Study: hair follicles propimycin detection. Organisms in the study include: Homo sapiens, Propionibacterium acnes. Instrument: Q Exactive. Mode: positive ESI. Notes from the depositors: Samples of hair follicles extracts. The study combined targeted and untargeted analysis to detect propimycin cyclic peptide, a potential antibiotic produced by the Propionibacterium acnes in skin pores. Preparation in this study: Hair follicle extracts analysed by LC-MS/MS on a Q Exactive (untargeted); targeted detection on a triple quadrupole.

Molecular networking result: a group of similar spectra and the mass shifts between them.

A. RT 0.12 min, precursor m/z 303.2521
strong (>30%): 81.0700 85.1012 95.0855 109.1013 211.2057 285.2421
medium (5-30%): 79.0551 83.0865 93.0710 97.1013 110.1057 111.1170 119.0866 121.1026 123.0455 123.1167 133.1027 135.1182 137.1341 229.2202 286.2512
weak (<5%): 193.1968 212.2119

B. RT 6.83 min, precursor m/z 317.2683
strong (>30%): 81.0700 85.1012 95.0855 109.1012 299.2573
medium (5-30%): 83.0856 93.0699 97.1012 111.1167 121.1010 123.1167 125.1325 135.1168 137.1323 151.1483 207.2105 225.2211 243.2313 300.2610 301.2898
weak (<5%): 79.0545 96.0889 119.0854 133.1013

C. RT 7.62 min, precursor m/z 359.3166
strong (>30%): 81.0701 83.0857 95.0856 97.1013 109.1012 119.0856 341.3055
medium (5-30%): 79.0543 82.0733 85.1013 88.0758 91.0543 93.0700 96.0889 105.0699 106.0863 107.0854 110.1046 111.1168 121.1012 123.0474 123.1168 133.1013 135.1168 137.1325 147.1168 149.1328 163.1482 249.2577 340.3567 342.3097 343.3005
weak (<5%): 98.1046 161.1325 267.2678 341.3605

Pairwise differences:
B - A: 14.0163 (+CH2)
C - B: 42.0483 (+C3H6)

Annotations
B: Lipid MG 15:0 (C18H36O4, [M+H]+); chains and positions are not fixed.
A: Level 3: C17H34O4 | [M+H]+ | MG 14:0 or isomer. Branching and the place of the chain on the backbone are not determined.
C: Lipid MG 18:0 (C21H42O4, [M+H]+); chains and positions are not fixed.
